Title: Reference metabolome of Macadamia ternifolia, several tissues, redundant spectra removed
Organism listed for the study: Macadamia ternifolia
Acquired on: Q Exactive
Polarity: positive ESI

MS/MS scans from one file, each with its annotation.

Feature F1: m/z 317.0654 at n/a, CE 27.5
{"mz": [92.0262,93.0341,121.0287,139.0391,153.0183,201.0544,217.0498,218.0572,228.0416,229.0496,245.0443,246.0524,257.0445,273.0397,274.0471,285.0391,302.0423,317.0657], "intensity": [3,3,2,2,15,2,2,2,3,7,3,3,4,3,6,7,19,100], "assignment": ["C6H4O+•","C6H5O+","C7H5O2+ (C9H8O5 lost)","C7H7O3+ (C9H6O4 lost)","C7H5O4+ (C9H8O3 lost)","C12H9O3+ (C4H4O4 lost)","C12H9O4+ (C4H4O3 lost)","","C13H8O4+•","C13H9O4+ (C3H4O3 lost)","C13H9O5+ (C3H4O2 lost)","C13H10O5+•","C14H9O5+ (C2H4O2 lost)","C14H9O6+ (C2H4O lost)","C14H10O6+•","C15H9O6+ (CH4O lost)","C15H10O7+•","precursor"]}
Result: Ion formula C16H13O7+; adduct and structure open. Class: Flavonoids. (p = 1.00)

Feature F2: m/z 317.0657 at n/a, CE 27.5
{"mz": [95.0860,109.1017,137.0233,153.0183,200.0471,201.0545,228.0418,229.0497,245.0448,246.0524,257.0445,273.0395,274.0472,285.0395,301.0344,302.0421,303.0450,317.0656], "intensity": [1,1,3,6,1,1,5,5,3,1,4,2,7,4,16,52,1,100], "assignment": ["","","C7H5O3+ (C9H8O4 lost)","C7H5O4+ (C9H8O3 lost)","","","","C13H9O4+ (C3H4O3 lost)","C13H9O5+ (C3H4O2 lost)","","C14H9O5+ (C2H4O2 lost)","C14H9O6+ (C2H4O lost)","C14H10O6+•","C15H9O6+ (CH4O lost)","C15H9O7+ (CH4 lost)","C15H10O7+•","","precursor"]}
Result: Putatively 3-O-methylquercetin (C16H12O7, [M+H]+): COc1c(-c2ccc(O)c(O)c2)oc2cc(O)cc(O)c2c1=O Ambiguous: Azaleatin (COc1cc(O)cc2oc(-c3ccc(O)c(O)c3)c(O)c(=O)c12) fits too. Class: Flavonoids.

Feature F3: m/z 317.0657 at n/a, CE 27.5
{"mz": [81.0706,91.0548,92.0263,93.0341,121.0288,153.0183,201.0553,217.0497,228.0418,229.0496,245.0443,246.0523,257.0446,273.0399,274.0474,285.0396,302.0422,317.0657], "intensity": [1,4,3,2,2,15,2,2,3,7,3,3,5,3,6,8,22,100], "assignment": ["","C7H7+","C6H4O+•","C6H5O+","C7H5O2+ (C9H8O5 lost)","C7H5O4+ (C9H8O3 lost)","C12H9O3+ (C4H4O4 lost)","C12H9O4+ (C4H4O3 lost)","C13H8O4+•","C13H9O4+ (C3H4O3 lost)","C13H9O5+ (C3H4O2 lost)","C13H10O5+•","C14H9O5+ (C2H4O2 lost)","C14H9O6+ (C2H4O lost)","C14H10O6+•","C15H9O6+ (CH4O lost)","C15H10O7+•","precursor"]}
Result: Ion formula C16H13O7+; adduct and structure open. Class: Flavonoids. (p = 1.00)

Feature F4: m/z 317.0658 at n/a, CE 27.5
{"mz": [67.0552,69.0705,81.0707,95.0862,109.1015,119.0857,137.0234,153.0183,200.0462,228.0421,229.0500,245.0444,257.0453,274.0470,285.0408,301.0346,302.0422,317.0658], "intensity": [2,2,3,3,3,3,4,2,2,6,3,3,2,8,2,23,72,100], "assignment": ["","","","","","","C7H5O3+ (C9H8O4 lost)","C7H5O4+ (C9H8O3 lost)","","","C13H9O4+ (C3H4O3 lost)","C13H9O5+ (C3H4O2 lost)","C14H9O5+ (C2H4O2 lost)","C14H10O6+•","C15H9O6+ (CH4O lost)","C15H9O7+ (CH4 lost)","C15H10O7+•","precursor"]}
Result: Neutral formula C16H12O7 ([M+H]+); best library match 3-O-methylquercetin, SMILES COc1c(-c2ccc(O)c(O)c2)oc2cc(O)cc(O)c2c1=O. The spectrum does not separate it from Azaleatin (COc1cc(O)cc2oc(-c3ccc(O)c(O)c3)c(O)c(=O)c12). (Phenylpropanoids and polyketides / Flavonoids)

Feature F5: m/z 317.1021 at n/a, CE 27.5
{"mz": [81.0707,95.0497,105.0339,105.0701,167.0342,179.0342,193.0497,221.0437,245.0809,256.0735,258.0511,271.0962,273.0758,274.0797,287.0895,299.0917,302.0424,317.1019], "intensity": [1,1,5,2,9,4,3,1,3,3,1,3,32,2,2,9,1,100], "assignment": ["C6H9+","C6H7O+","C7H5O+","C8H9+","C8H7O4+ (C9H10O2 lost)","C9H7O4+ (C8H10O2 lost)","C10H9O4+ (C7H8O2 lost)","","C14H13O4+ (C3H4O2 lost)","","","C16H15O4+ (CH2O2 lost)","C15H13O5+ (C2H4O lost)","","","C17H15O5+ (H2O lost)","","precursor"]}
Result: Likely formula C17H16O6 ([M+H]+, ion C17H17O6+). (p = 0.82)

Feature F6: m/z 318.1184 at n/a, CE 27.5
{"mz": [57.0343,61.0293,69.0343,81.0342,85.0291,96.0449,97.0289,109.0288,111.0445,127.0393,138.0550,139.0390,145.0500,156.0656,171.0655,234.9898,237.0284,318.1187], "intensity": [2,4,11,4,24,26,8,3,7,5,36,11,3,100,4,6,3,26], "assignment": ["","","C4H5O+","C5H5O+","C4H5O2+","C5H6NO+","C5H5O2+","","C6H7O2+","C6H7O3+ (C7H13NO5 lost)","C7H8NO2+ (C6H12O6 lost)","C7H7O3+ (C6H13NO5 lost)","","C7H10NO3+ (C6H10O5 lost)","","","","precursor"]}
Result: Ion formula C13H20NO8+; adduct and structure open. (p = 0.99)

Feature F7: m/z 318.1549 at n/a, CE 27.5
{"mz": [69.0343,85.0291,93.0704,95.0860,96.0449,97.0288,110.0605,110.0972,126.0916,127.0391,138.0914,145.0498,156.1021,157.1053,163.0276,177.0074,247.0493,318.1575], "intensity": [4,10,2,2,3,3,4,3,9,3,20,2,100,2,2,2,3,4], "assignment": ["C4H5O+","C4H5O2+","","","","","C6H8NO+","","C7H12NO+ (C7H12O6 lost)","","C8H12NO+ (C6H12O6 lost)","","C8H14NO2+ (C6H10O5 lost)","","","","","precursor"]}
Result: Likely formula C14H23NO7 ([M+H]+, ion C14H24NO7+). (p = 0.96)

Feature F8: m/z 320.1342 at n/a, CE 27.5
{"mz": [69.0343,70.0659,72.0816,85.0291,97.0290,98.9758,109.0288,112.0761,114.1030,116.0709,116.9864,123.0443,140.0707,141.0547,145.0497,158.0814,237.0282,279.0753], "intensity": [9,40,10,24,8,12,29,20,20,9,10,100,13,44,7,34,9,17], "assignment": ["C4H5O+","","","C4H5O2+","C5H5O2+","","C6H5O2+","","","","","C7H7O2+ (C6H15NO6 lost)","","C7H9O3+ (C6H13NO5 lost)","C6H9O4+ (C7H13NO4 lost)","C7H12NO3+ (C6H10O5 lost)","",""]}
Result: Ion formula C13H22NO8+; adduct and structure open. (p = 1.00)

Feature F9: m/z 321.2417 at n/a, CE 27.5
{"mz": [55.0551,67.0551,69.0706,79.0549,81.0342,81.0706,93.0705,95.0861,105.0703,107.0860,109.1016,119.0858,121.1015,123.1171,145.0282,177.0546,303.2320,321.2426], "intensity": [25,39,33,20,25,100,45,45,22,33,55,20,52,46,19,32,28,42], "assignment": ["C4H7+","C5H7+","C5H9+","C6H7+","C5H5O+","C6H9+","C7H9+","C7H11+","C8H9+","C8H11+","C8H13+","C9H11+","C9H13+","C9H15+ (C11H18O3 lost)","","","C20H31O2+ (H2O lost)","precursor"]}
Result: Ion formula C20H33O3+; adduct and structure open. (p = 1.00)

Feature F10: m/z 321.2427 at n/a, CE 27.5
{"mz": [55.0551,67.0551,69.0707,79.0550,81.0706,91.0549,93.0705,95.0861,105.0704,107.0860,109.1016,119.0859,121.1014,123.1172,135.1170,147.1167,303.2318,321.2421], "intensity": [25,45,38,26,100,20,56,58,32,37,55,26,56,50,22,17,26,48], "assignment": ["C4H7+","C5H7+","C5H9+","C6H7+","C6H9+","C7H7+","C7H9+","C7H11+","C8H9+","C8H11+","C8H13+","C9H11+","C9H13+","C9H15+ (C11H18O3 lost)","C10H15+ (C10H18O3 lost)","C11H15+ (C9H18O3 lost)","C20H31O2+ (H2O lost)","precursor"]}
Result: Ion formula C20H33O3+; adduct and structure open. (p = 1.00)

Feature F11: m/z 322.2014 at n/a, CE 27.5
{"mz": [67.0551,70.0660,79.0549,81.0706,91.0548,93.0702,95.0861,105.0702,106.0656,114.0555,120.0812,134.0965,148.1121,164.0706,180.1021,276.1960,304.1910,322.2013], "intensity": [7,9,4,8,4,3,5,3,3,5,4,9,8,6,12,8,15,100], "assignment": ["C5H7+","C4H8N+","C6H7+","C6H9+","C7H7+","C7H9+","C7H11+","C8H9+","C7H8N+","C5H8NO2+","C8H10N+","C9H12N+ (C9H16O4 lost)","C10H14N+ (C8H14O4 lost)","C9H10NO2+ (C9H18O2 lost)","C10H14NO2+ (C8H14O2 lost)","C17H26NO2+ (CH2O2 lost)","C18H26NO3+ (H2O lost)","precursor"]}
Result: Ion formula C18H28NO4+; adduct and structure open. (p = 1.00)

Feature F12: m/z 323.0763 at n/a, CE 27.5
{"mz": [95.0497,97.0290,107.0497,111.0445,123.0443,135.0441,139.0390,140.0704,151.0390,155.0341,163.0390,181.0498,210.1128,261.0754,269.0446,287.0554,305.0674,305.1495], "intensity": [7,12,9,8,9,9,100,7,11,32,20,17,17,8,16,17,10,22], "assignment": ["C6H7O+","C5H5O2+","C7H7O+","C6H7O2+","C7H7O2+","C8H7O2+ (C7H8O6 lost)","C7H7O3+ (C8H8O5 lost)","","C8H7O3+ (C7H8O5 lost)","C7H7O4+ (C8H8O4 lost)","C9H7O3+ (C6H8O5 lost)","C9H9O4+ (C6H6O4 lost)","","C14H13O5+ (CH2O3 lost)","C15H9O5+ (3 H2O lost)","C15H11O6+ (2 H2O lost)","",""]}
Result: Likely formula C15H14O8 ([M+H]+, ion C15H15O8+). (p = 0.96).
Chance of each structure for C15H14O8 [M+H]+: O=C1C=C(C2Oc3cc(O)cc(O)c3CC2O)CC(C(=O)O)O1, p=6% | 2-(3,4-dihydroxyphenyl)-4H-chromene-2,3,3,5,7-pentol, Oc1cc(O)c2c(c1)OC(O)(c1ccc(O)c(O)c1)C(O)(O)C2, p=4% | Leucodelphinidin, Oc1cc(O)c2c(c1)OC(c1cc(O)c(O)c(O)c1)C(O)C2O, p=3% | not listed, p=87%

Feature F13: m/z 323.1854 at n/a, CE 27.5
{"mz": [55.0551,67.0551,79.0549,81.0705,83.0861,91.0547,93.0703,95.0860,105.0704,107.0860,109.0652,125.0964,135.0808,153.0909,189.1121,253.1435,287.1642,305.1742], "intensity": [75,60,68,100,38,35,40,31,35,49,38,35,38,33,56,62,43,35], "assignment": ["C4H7+","C5H7+","C6H7+","C6H9+","C6H11+","C7H7+","C7H9+","C7H11+","C8H9+","C8H11+","C7H9O+","C8H13O+ (C10H14O4 lost)","C9H11O+ (C9H16O4 lost)","C9H13O2+ (C9H14O3 lost)","C9H17O4+ (C9H10O lost)","C14H21O4+ (C4H6O lost)","C18H23O3+ (2 H2O lost)",""]}
Result: Ion formula C18H27O5+; adduct and structure open. (p = 0.98)

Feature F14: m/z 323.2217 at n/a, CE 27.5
{"mz": [55.0551,67.0550,69.0706,79.0549,81.0706,83.0861,91.0548,93.0704,95.0862,97.1015,105.0703,107.0859,119.0858,125.0599,125.0962,133.1011,253.1435,323.2217], "intensity": [18,16,10,16,17,10,13,13,9,10,11,11,12,26,8,11,100,94], "assignment": ["C4H7+","C5H7+","C5H9+","C6H7+","C6H9+","C6H11+","C7H7+","C7H9+","C7H11+","C7H13+","C8H9+","C8H11+","C9H11+","C7H9O2+ (C12H22O2 lost)","C8H13O+ (C11H18O3 lost)","C10H13+ (C9H18O4 lost)","C14H21O4+ (C5H10 lost)","precursor"]}
Result: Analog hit: FA 18:3;O2 | [M+H-H2O]+ | delta +30.0106 | +CH2O. Ion formula C19H31O4+. Treat the relationship as a lead only.

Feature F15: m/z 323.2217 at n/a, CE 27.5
{"mz": [55.0552,62.0610,67.0550,69.0707,79.0550,81.0706,83.0862,91.0549,93.0705,95.0862,97.1017,105.0705,107.0861,125.0962,137.0599,223.1327,291.1956,305.2110], "intensity": [23,9,19,16,11,17,12,9,14,11,17,9,11,14,15,14,100,19], "assignment": ["C4H7+","","C5H7+","C5H9+","C6H7+","C6H9+","C6H11+","C7H7+","C7H9+","C7H11+","C7H13+","C8H9+","C8H11+","C8H13O+ (C11H18O3 lost)","C8H9O2+ (C11H22O2 lost)","C13H19O3+ (C6H12O lost)","C18H27O3+ (CH4O lost)","C19H29O3+ (H2O lost)"]}
Result: Ion formula C19H31O4+; adduct and structure open. (p = 1.00)

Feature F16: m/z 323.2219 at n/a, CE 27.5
{"mz": [67.0550,79.0549,81.0706,83.0498,93.0705,95.0863,105.0704,107.0859,109.0652,111.0444,113.0602,119.0859,163.1118,197.0629,227.1282,273.1852,291.1956,305.2114], "intensity": [37,43,77,25,37,28,26,24,28,34,35,25,26,25,24,33,100,37], "assignment": ["C5H7+","C6H7+","C6H9+","C5H7O+","C7H9+","C7H11+","C8H9+","C8H11+","C7H9O+","C6H7O2+","C6H9O2+","C9H11+","C11H15O+ (C8H16O3 lost)","","","","","C19H29O3+ (H2O lost)"]}
Result: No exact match. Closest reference: FA 18:3;O2 ([M+H-H2O]+ 293.2111), shifted by +30.0106 (+CH2O). Ion formula C19H31O4+. Treat the relationship as a lead only.

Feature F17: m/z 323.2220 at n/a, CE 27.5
{"mz": [55.0551,67.0551,79.0550,81.0706,83.0863,91.0546,93.0707,95.0497,95.0860,105.0704,107.0862,109.0654,119.0860,145.1012,147.0808,273.1844,291.1958,305.2469], "intensity": [22,36,36,100,14,21,23,20,26,22,18,16,28,13,15,25,93,17], "assignment": ["C4H7+","C5H7+","C6H7+","C6H9+","C6H11+","C7H7+","C7H9+","C6H7O+","C7H11+","C8H9+","C8H11+","C7H9O+","C9H11+","C11H13+ (C8H18O4 lost)","C10H11O+ (C9H20O3 lost)","","C18H27O3+ (CH4O lost)",""]}
Result: Ion formula C19H31O4+; adduct and structure open. (p = 1.00)

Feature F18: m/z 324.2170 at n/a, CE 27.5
{"mz": [69.0707,81.0706,86.0971,91.0549,93.0704,105.0703,109.0652,119.0859,128.1071,131.0857,132.1021,133.1013,147.1168,151.1118,260.2011,278.2115,306.2066,324.2169], "intensity": [9,7,100,8,12,14,9,5,5,4,31,19,13,44,7,31,8,23], "assignment": ["C5H9+","C6H9+","C5H12N+","C7H7+","C7H9+","C8H9+","C7H9O+","C9H11+","C7H14NO+ (C11H16O3 lost)","C10H11+ (C8H19NO4 lost)","C6H14NO2+ (C12H16O2 lost)","C10H13+ (C8H17NO4 lost)","C11H15+ (C7H15NO4 lost)","C10H15O+ (C8H15NO3 lost)","C17H26NO+ (CH2O2 + H2O lost)","C17H28NO2+ (CH2O2 lost)","C18H28NO3+ (H2O lost)","precursor"]}
Result: Level 2: JA-L-Ile | C18H29NO4 | [M+H]+ | CCC=CCC1C(=O)CCC1CC(=O)NC(C(=O)O)C(C)CC No standard was run, so an isomer is possible. Belongs to Organic acids and derivatives / Carboxylic acids and derivatives.

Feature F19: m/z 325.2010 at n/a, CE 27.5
{"mz": [55.0551,67.0551,79.0550,81.0706,91.0548,93.0704,95.0861,97.0653,97.1018,105.0703,107.0860,119.0858,125.0964,159.0807,275.2008,289.1800,307.1906,307.2270], "intensity": [63,75,54,66,51,55,41,43,44,59,50,54,38,79,100,77,76,40], "assignment": ["C4H7+","C5H7+","C6H7+","C6H9+","C7H7+","C7H9+","C7H11+","C6H9O+","C7H13+","C8H9+","C8H11+","C9H11+","C8H13O+","","","C18H25O3+ (2 H2O lost)","C18H27O4+ (H2O lost)",""]}
Result: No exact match. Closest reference: FA 18:2;O3 ([M+H-2H2O]+ 293.2111), shifted by +31.9898 (+O2). Ion formula C18H29O5+. Probably two more oxygens; the site is not known. The link is tentative.

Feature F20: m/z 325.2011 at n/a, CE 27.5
{"mz": [55.0187,55.0551,67.0551,79.0549,81.0705,83.0862,93.0705,97.0652,97.1016,107.0860,121.0650,125.0963,127.0756,139.0754,189.1122,193.1224,289.1798,307.1902], "intensity": [15,30,12,12,12,26,13,13,11,12,12,12,10,100,21,30,37,30], "assignment": ["C3H3O+","C4H7+","C5H7+","C6H7+","C6H9+","C6H11+","C7H9+","C6H9O+","C7H13+","C8H11+","C8H9O+","C8H13O+","C7H11O2+ (C11H18O3 lost)","C8H11O2+ (C10H18O3 lost)","C9H17O4+ (C9H12O lost)","C12H17O2+ (C6H12O3 lost)","C18H25O3+ (2 H2O lost)","C18H27O4+ (H2O lost)"]}
Result: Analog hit: FA 18:2;O3 | [M+H-2H2O]+ | delta +31.9898 | +O2. Ion formula C18H29O5+. Treat the relationship as a lead only.

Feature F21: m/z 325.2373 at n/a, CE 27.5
{"mz": [55.0551,67.0551,79.0549,81.0706,83.0861,91.0547,93.0704,95.0861,97.0652,105.0703,107.0860,109.1017,119.0859,131.0854,133.1013,275.2008,289.1799,307.2269], "intensity": [32,41,37,54,22,35,42,36,22,47,30,21,39,20,30,100,28,42], "assignment": ["C4H7+","C5H7+","C6H7+","C6H9+","C6H11+","C7H7+","C7H9+","C7H11+","C6H9O+","C8H9+","C8H11+","C8H13+","C9H11+","C10H11+ (C9H22O4 lost)","C10H13+ (C9H20O4 lost)","C18H27O2+ (CH6O2 lost)","","C19H31O3+ (H2O lost)"]}
Result: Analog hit: FA 18:2;O3 | [M+H-H2O]+ | delta +14.0157 | +CH2. That gives C19H33O4+. Probably one more CH2 (methylated form or homolog); the site is not known. The scaffold is a hypothesis.

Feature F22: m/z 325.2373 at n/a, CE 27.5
{"mz": [55.0552,67.0551,69.0707,71.0499,79.0550,81.0706,83.0862,91.0549,93.0704,95.0861,105.0704,107.0860,109.1016,119.0857,121.1014,133.1015,275.2007,307.2269], "intensity": [49,93,41,45,45,100,37,40,65,73,36,41,39,41,35,42,99,88], "assignment": ["C4H7+","C5H7+","C5H9+","C4H7O+","C6H7+","C6H9+","C6H11+","C7H7+","C7H9+","C7H11+","C8H9+","C8H11+","C8H13+","C9H11+","C9H13+","C10H13+ (C9H20O4 lost)","C18H27O2+ (CH6O2 lost)","C19H31O3+ (H2O lost)"]}
Result: Ion formula C19H33O4+; adduct and structure open. (p = 1.00)

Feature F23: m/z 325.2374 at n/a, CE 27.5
{"mz": [55.0552,67.0551,71.0500,79.0550,81.0706,91.0549,93.0704,95.0498,95.0861,105.0704,107.0860,109.1016,119.0858,133.1013,137.0961,145.1013,275.2009,307.2268], "intensity": [20,41,22,28,49,28,34,21,32,47,33,24,36,29,25,21,100,47], "assignment": ["C4H7+","C5H7+","","C6H7+","C6H9+","C7H7+","C7H9+","C6H7O+","C7H11+","C8H9+","C8H11+","C8H13+","C9H11+","C10H13+ (C9H20O4 lost)","C9H13O+ (C10H20O3 lost)","C11H13+ (C8H20O4 lost)","C18H27O2+ (CH6O2 lost)","C19H31O3+ (H2O lost)"]}
Result: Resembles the [M+H-H2O]+ spectrum of FA 18:2;O3 (m/z 311.2217); the precursor differs by +CH2. That gives C19H33O4+. Most simply one more CH2 (methylated form or homolog), position undetermined. The formula is firmer than the structure.

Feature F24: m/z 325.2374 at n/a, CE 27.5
{"mz": [55.0551,67.0551,69.0707,71.0500,79.0550,81.0706,83.0863,91.0549,93.0705,95.0862,105.0703,107.0860,109.1017,119.0859,121.1014,133.1013,275.2007,307.2273], "intensity": [38,91,43,50,50,94,32,44,66,71,41,44,45,38,39,36,100,84], "assignment": ["C4H7+","C5H7+","C5H9+","C4H7O+","C6H7+","C6H9+","C6H11+","C7H7+","C7H9+","C7H11+","C8H9+","C8H11+","C8H13+","C9H11+","C9H13+","C10H13+ (C9H20O4 lost)","C18H27O2+ (CH6O2 lost)","C19H31O3+ (H2O lost)"]}
Result: Ion formula C19H33O4+; adduct and structure open. (p = 1.00)

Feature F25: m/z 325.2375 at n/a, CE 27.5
{"mz": [55.0551,67.0551,69.0707,71.0863,79.0549,81.0706,93.0706,95.0497,95.0861,99.0809,105.0704,107.0862,109.0652,109.1017,165.1276,261.2219,289.2164,307.2268], "intensity": [16,18,22,19,12,26,18,15,22,15,13,16,22,11,36,18,41,100], "assignment": ["C4H7+","C5H7+","C5H9+","C5H11+","C6H7+","C6H9+","C7H9+","C6H7O+","C7H11+","C6H11O+","C8H9+","C8H11+","C7H9O+","C8H13+","","C18H29O+ (CH2O2 + H2O lost)","C19H29O2+ (2 H2O lost)","C19H31O3+ (H2O lost)"]}
Result: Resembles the [M+H-H2O]+ spectrum of alprostadil (CCCCCC(O)C=CC1C(O)CC(=O)C1CCCCCCC(=O)O, m/z 337.2373); the precursor differs by -C. That gives C19H33O4+. The scaffold is a hypothesis.

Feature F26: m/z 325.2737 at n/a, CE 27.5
{"mz": [55.0551,67.0551,69.0707,81.0706,83.0862,85.0654,93.0705,95.0861,107.0860,109.1016,111.0809,121.1015,123.1171,137.1325,149.1328,163.0389,307.2629,325.2740], "intensity": [16,33,38,100,13,16,27,65,24,55,32,20,60,14,18,21,30,17], "assignment": ["C4H7+","C5H7+","C5H9+","C6H9+","C6H11+","C5H9O+","C7H9+","C7H11+","C8H11+","C8H13+","C7H11O+","C9H13+","C9H15+","C10H17+ (C10H20O3 lost)","C11H17+ (C9H20O3 lost)","","C20H35O2+ (H2O lost)","precursor"]}
Result: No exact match. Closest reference: FA 18:2;O ([M+H]+ 297.2424), shifted by +28.0313 (+C2H4). So [M+H]+ of C20H36O3. Probably C2H4 more (chain two carbons longer, or two methyls); the site is not known. The scaffold is a hypothesis.

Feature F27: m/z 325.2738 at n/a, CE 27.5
{"mz": [55.0551,67.0550,69.0706,79.0549,81.0705,83.0863,91.0548,93.0704,95.0860,107.0859,109.1015,111.1173,121.1014,123.1171,149.1327,163.0390,307.2629,325.2743], "intensity": [31,36,83,23,100,20,21,49,73,34,50,22,34,29,22,52,29,29], "assignment": ["C4H7+","C5H7+","C5H9+","C6H7+","C6H9+","C6H11+","C7H7+","C7H9+","C7H11+","C8H11+","C8H13+","C8H15+","C9H13+","C9H15+","C11H17+ (C9H20O3 lost)","","C20H35O2+ (H2O lost)","precursor"]}
Result: Ion formula C20H37O3+; adduct and structure open. (p = 0.99)

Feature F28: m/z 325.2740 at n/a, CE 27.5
{"mz": [55.0551,67.0551,69.0707,79.0550,81.0706,91.0549,93.0704,95.0861,107.0860,109.1015,111.0809,121.1015,123.1171,135.1171,149.1326,163.0392,307.2631,325.2751], "intensity": [26,35,67,23,100,17,44,79,38,46,19,34,30,23,25,37,32,22], "assignment": ["C4H7+","C5H7+","C5H9+","C6H7+","C6H9+","C7H7+","C7H9+","C7H11+","C8H11+","C8H13+","C7H11O+","C9H13+","C9H15+","C10H15+ (C10H22O3 lost)","C11H17+ (C9H20O3 lost)","","C20H35O2+ (H2O lost)","precursor"]}
Result: Ion formula C20H37O3+; adduct and structure open. (p = 1.00)

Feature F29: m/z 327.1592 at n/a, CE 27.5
{"mz": [91.0548,98.9847,103.0547,105.0703,121.0651,122.0365,131.0493,133.0649,135.0806,137.0598,145.0648,151.0755,157.0646,163.0755,174.9922,263.1066,295.1328,327.1590], "intensity": [4,46,14,7,6,6,18,32,11,100,7,11,4,53,8,4,13,14], "assignment": ["C7H7+","","C8H7+","C8H9+","C8H9O+","","C9H7O+ (C11H16O3 lost)","C9H9O+ (C11H14O3 lost)","C9H11O+ (C11H12O3 lost)","C8H9O2+ (C12H14O2 lost)","C10H9O+ (C10H14O3 lost)","C9H11O2+ (C11H12O2 lost)","","C10H11O2+ (C10H12O2 lost)","","C18H15O2+ (C2H8O2 lost)","C19H19O3+ (CH4O lost)","precursor"]}
Result: Ion formula C20H23O4+; adduct and structure open. (p = 1.00).
Chance of each structure: Secoisolariciresinol, COc1cc(CC(CO)C(CO)Cc2ccc(O)c(OC)c2)ccc1O as [M+H-2H2O]+, p=30% | COc1ccc2c(c1)CC(C1COc3ccc(OC)cc3C1)CO2 as [M+H]+, p=3% | not listed, p=67%
